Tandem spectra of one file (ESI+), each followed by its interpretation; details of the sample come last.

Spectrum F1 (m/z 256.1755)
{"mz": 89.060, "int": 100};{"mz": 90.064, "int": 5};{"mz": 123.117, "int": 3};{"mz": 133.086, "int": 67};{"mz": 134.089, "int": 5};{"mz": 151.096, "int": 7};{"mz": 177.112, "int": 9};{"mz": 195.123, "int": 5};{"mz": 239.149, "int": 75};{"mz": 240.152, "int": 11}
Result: C10H22O6, seen as [M+NH4]+; assigned to pentaethylene glycol, OCCOCCOCCOCCOCCO. Class: Organooxygen compounds. Estimated probability 0.90. RT = 52 s.
Candidates for C10H22O6 [M+NH4]+, with the chance of each: pentaethylene glycol, OCCOCCOCCOCCOCCO 90% | none of these 10%
Assigned peaks: 89.060 = C4H9O2+ | 151.096 = C6H15O4+ | 177.112 = C8H17O4+ (C2H9NO2 lost) | 195.123 = C8H19O5+ (C2H7NO lost) | 239.149 = C10H23O6+ (NH3 lost)

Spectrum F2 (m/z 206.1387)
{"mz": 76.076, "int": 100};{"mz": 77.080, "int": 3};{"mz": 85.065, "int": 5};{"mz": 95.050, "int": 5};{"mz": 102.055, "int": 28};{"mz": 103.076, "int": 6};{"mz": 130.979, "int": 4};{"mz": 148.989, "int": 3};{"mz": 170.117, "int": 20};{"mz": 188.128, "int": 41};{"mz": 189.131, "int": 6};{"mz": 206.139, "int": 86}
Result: Level 2: Dexpanthenol | C9H19NO4 | [M+H]+ | CC(C)(CO)C(O)C(=O)NCCCO Stereochemistry is not determined. Compound class: Lipids and lipid-like molecules > Fatty Acyls. RT = 43 s.
Assigned peaks: 76.076 = C3H10NO+ | 85.065 = C5H9O+ | 95.050 = C6H7O+ | 102.055 = C4H8NO2+ | 103.076 = C5H11O2+ | 170.117 = C9H16NO2+ (2 H2O lost) | 188.128 = C9H18NO3+ (H2O lost) | 206.139 = C9H20NO4+ precursor

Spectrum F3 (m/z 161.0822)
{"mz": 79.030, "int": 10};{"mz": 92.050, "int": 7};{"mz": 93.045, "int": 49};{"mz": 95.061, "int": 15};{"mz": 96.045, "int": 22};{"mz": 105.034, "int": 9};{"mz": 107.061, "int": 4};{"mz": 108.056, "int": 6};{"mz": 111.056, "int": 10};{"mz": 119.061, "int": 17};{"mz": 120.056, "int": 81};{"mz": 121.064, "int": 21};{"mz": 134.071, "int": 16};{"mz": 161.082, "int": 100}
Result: Composition C8H9N4+; not identified further. Estimated probability 0.97. RT = 29 s.
Assigned peaks: 79.030 = C4H3N2+ (C4H6N2 lost) | 92.050 = C6H6N+ (C2H3N3 lost) | 93.045 = C5H5N2+ (C3H4N2 lost) | 95.061 = C5H7N2+ (C3H2N2 lost) | 107.061 = C6H7N2+ (C2H2N2 lost) | 108.056 = C5H6N3+ (C3H3N lost) | 119.061 = C7H7N2+ (CH2N2 lost) | 120.056 = C6H6N3+ (C2H3N lost) | 121.064 = C6H7N3+• | 134.071 = C7H8N3+ (HCN lost) | 161.082 = C8H9N4+ precursor

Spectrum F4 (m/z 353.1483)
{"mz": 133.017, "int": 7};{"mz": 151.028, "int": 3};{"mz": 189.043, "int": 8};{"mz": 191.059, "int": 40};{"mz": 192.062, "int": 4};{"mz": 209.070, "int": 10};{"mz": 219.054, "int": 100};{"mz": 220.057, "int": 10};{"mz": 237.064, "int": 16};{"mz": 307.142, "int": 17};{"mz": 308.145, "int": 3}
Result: No annotation. RT = 44 s

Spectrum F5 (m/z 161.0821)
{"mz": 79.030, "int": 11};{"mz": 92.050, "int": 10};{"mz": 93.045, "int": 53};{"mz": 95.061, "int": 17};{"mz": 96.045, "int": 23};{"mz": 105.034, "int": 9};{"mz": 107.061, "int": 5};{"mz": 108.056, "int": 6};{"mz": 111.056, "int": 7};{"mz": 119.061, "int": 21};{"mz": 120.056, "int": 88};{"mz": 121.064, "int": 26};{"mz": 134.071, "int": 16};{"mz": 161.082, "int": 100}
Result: Composition C8H9N4+; not identified further. Estimated probability 0.97. RT = 23 s.
Assigned peaks: 79.030 = C4H3N2+ (C4H6N2 lost) | 92.050 = C6H6N+ (C2H3N3 lost) | 93.045 = C5H5N2+ (C3H4N2 lost) | 95.061 = C5H7N2+ (C3H2N2 lost) | 107.061 = C6H7N2+ (C2H2N2 lost) | 108.056 = C5H6N3+ (C3H3N lost) | 119.061 = C7H7N2+ (CH2N2 lost) | 120.056 = C6H6N3+ (C2H3N lost) | 121.064 = C6H7N3+• | 134.071 = C7H8N3+ (HCN lost) | 161.082 = C8H9N4+ precursor

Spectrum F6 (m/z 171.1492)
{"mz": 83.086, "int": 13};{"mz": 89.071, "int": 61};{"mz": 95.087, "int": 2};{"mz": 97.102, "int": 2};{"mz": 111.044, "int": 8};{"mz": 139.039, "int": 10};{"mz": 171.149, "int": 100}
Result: C9H19N2O+; most likely C9H18N2O as [M+H]+. No structure assigned. Estimated probability 0.91. RT = 29 s.
Candidates for C9H18N2O [M+H]+, with the chance of each: 3-Cyclohexyl-1,1-dimethylurea, CN(C)C(=O)NC1CCCCC1 25% | 1-Cyclohexyl-3-ethylurea, CCNC(=O)NC1CCCCC1 5% | none of these 70%
Assigned peaks: 83.086 = C6H11+ (C3H8N2O lost) | 89.071 = C3H9N2O+ (C6H10 lost) | 171.149 = C9H19N2O+ precursor

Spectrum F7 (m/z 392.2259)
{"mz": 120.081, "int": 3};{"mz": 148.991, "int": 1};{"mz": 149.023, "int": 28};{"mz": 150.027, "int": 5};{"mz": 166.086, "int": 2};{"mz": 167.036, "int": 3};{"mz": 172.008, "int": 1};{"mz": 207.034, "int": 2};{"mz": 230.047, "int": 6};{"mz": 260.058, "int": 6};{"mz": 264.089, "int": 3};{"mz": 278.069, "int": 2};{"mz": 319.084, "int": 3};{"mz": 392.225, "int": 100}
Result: Not annotated. RT = 35 s

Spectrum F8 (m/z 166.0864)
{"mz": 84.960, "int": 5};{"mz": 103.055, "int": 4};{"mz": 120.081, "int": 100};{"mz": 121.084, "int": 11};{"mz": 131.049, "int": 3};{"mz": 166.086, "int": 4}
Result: Composition C9H12NO2+; not identified further. Estimated probability 1.00. RT = 49 s.
Assigned peaks: 120.081 = C8H10N+ (CH2O2 lost) | 166.086 = C9H12NO2+ precursor

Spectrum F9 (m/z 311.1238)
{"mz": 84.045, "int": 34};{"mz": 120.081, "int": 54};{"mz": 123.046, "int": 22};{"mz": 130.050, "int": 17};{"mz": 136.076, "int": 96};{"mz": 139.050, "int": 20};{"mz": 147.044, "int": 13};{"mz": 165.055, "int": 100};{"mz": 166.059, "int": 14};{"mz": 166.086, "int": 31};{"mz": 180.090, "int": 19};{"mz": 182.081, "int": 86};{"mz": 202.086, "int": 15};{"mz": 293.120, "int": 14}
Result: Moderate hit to Glutamyltyrosine, NC(CCC(O)=NC(Cc1ccc(O)cc1)C(=O)O)C(=O)O; C14H18N2O6 as [M+H]+. The formula is firmer than the structure. Alternative with the same formula: alpha-Glutamyl-Tyrosine (NC(CCC(=O)O)C(=O)NC(Cc1ccc(O)cc1)C(=O)O). (Organic acids and derivatives / Carboxylic acids and derivatives). RT = 34 s.
Assigned peaks: 84.045 = C4H6NO+ | 130.050 = C5H8NO3+ | 136.076 = C8H10NO+ | 147.044 = C9H7O2+ | 165.055 = C9H9O3+ | 182.081 = C9H12NO3+ | 202.086 = C12H12NO2+

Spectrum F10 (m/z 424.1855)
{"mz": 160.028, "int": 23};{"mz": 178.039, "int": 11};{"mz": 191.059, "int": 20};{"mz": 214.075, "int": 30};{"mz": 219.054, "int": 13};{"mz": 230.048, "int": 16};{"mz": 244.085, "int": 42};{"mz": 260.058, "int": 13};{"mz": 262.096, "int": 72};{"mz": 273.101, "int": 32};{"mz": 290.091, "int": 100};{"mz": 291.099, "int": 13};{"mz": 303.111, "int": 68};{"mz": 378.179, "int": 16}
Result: Unknown. RT = 38 s

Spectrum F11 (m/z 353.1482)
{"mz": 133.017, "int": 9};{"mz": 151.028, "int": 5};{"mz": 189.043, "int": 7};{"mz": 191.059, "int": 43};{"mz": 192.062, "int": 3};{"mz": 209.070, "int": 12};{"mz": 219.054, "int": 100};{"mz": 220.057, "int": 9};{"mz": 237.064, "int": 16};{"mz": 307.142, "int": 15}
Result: No annotation. RT = 39 s

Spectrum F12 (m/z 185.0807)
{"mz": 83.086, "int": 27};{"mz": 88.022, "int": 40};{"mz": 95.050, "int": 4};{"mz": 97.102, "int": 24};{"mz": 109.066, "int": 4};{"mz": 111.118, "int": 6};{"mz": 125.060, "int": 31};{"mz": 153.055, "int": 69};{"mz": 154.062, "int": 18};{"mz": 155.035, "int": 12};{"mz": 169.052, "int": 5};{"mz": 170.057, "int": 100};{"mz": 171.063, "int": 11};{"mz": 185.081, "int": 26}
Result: C9H13O4+; most likely C9H12O4 as [M+H]+. No structure assigned. Class: Phenols. Estimated probability 0.97. RT = 21 s.
Assigned peaks: 83.086 = C6H11+ | 97.102 = C7H13+ (C2O4 lost) | 125.060 = C7H9O2+ (C2H4O2 lost) | 153.055 = C8H9O3+ (CH4O lost) | 170.057 = C8H10O4+• | 185.081 = C9H13O4+ precursor

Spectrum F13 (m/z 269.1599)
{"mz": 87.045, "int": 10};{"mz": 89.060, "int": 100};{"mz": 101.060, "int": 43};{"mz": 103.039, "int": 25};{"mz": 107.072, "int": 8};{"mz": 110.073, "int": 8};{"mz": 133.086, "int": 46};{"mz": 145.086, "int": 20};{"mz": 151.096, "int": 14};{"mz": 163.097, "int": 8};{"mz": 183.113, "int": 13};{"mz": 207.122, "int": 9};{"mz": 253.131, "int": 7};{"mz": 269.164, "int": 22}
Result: C11H25O7+; most likely C11H24O7 as [M+H]+. No structure assigned. Estimated probability 0.96. RT = 51 s.
Assigned peaks: 87.045 = C4H7O2+ | 89.060 = C4H9O2+ | 101.060 = C5H9O2+ | 103.039 = C4H7O3+ | 145.086 = C7H13O3+ | 151.096 = C6H15O4+ | 163.097 = C7H15O4+ | 207.122 = C9H19O5+ (C2H6O2 lost)

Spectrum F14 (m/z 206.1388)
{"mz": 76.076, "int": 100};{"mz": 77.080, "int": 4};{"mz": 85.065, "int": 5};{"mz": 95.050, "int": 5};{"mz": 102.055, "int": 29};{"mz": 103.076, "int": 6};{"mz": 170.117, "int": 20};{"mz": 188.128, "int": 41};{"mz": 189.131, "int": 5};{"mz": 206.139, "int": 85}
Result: Putatively Dexpanthenol (C9H19NO4, [M+H]+): CC(C)(CO)C(O)C(=O)NCCCO No standard was run, so an isomer is possible. Class: Lipids and lipid-like molecules > Fatty Acyls. RT = 49 s.
Assigned peaks: 76.076 = C3H10NO+ | 85.065 = C5H9O+ | 95.050 = C6H7O+ | 102.055 = C4H8NO2+ | 103.076 = C5H11O2+ | 170.117 = C9H16NO2+ (2 H2O lost) | 188.128 = C9H18NO3+ (H2O lost) | 206.139 = C9H20NO4+ precursor

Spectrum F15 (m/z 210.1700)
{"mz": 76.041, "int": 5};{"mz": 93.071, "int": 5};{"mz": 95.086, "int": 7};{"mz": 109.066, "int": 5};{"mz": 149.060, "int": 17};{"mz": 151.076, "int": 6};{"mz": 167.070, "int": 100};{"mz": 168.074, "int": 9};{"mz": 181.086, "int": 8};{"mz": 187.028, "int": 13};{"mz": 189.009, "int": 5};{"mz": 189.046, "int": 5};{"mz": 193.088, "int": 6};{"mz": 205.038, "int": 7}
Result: No annotation. RT = 47 s

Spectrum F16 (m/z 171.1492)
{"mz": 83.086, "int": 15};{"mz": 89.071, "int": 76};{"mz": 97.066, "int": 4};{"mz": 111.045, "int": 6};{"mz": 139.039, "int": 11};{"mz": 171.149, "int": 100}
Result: C9H19N2O+; most likely C9H18N2O as [M+H]+. No structure assigned. Estimated probability 0.91. RT = 24 s.
Candidates for C9H18N2O [M+H]+, with the chance of each: 3-Cyclohexyl-1,1-dimethylurea, CN(C)C(=O)NC1CCCCC1 25% | 1-Cyclohexyl-3-ethylurea, CCNC(=O)NC1CCCCC1 5% | none of these 70%
Assigned peaks: 83.086 = C6H11+ (C3H8N2O lost) | 89.071 = C3H9N2O+ (C6H10 lost) | 171.149 = C9H19N2O+ precursor

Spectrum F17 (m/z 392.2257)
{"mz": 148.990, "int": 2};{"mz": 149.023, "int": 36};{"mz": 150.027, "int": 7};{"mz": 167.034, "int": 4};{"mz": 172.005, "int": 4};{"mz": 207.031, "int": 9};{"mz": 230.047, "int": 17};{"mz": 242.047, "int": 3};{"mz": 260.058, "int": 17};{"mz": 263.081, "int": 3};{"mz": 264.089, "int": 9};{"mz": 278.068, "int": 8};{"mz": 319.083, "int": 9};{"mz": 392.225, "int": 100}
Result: Unknown. RT = 41 s

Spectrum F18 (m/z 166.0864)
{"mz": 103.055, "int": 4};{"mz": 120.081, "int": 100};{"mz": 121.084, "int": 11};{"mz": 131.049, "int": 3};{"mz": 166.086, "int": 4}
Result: Composition C9H12NO2+; not identified further. Class: Carboxylic acids and derivatives. Estimated probability 1.00. RT = 44 s.
Assigned peaks: 120.081 = C8H10N+ (CH2O2 lost) | 166.086 = C9H12NO2+ precursor

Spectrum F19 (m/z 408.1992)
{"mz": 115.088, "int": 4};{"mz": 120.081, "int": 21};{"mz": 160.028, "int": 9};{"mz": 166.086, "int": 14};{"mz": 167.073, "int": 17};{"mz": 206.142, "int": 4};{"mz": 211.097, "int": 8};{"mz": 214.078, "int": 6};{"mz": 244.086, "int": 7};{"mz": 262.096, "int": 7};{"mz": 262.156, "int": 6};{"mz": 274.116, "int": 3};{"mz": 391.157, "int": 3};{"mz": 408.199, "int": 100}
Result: No confident match or formula. RT = 36 s

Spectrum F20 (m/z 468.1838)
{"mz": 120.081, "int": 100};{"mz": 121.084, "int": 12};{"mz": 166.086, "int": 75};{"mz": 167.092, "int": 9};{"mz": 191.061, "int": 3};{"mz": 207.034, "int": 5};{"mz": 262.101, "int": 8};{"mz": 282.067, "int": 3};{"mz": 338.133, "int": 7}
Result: Unassigned. RT = 36 s

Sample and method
Listed for the study as a whole: Homo sapiens, environmental samples
MS platform: Orbitrap (Q-Exactive)
Study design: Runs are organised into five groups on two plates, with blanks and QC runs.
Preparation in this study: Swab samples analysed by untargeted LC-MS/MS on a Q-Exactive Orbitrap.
Material: swab
MassIVE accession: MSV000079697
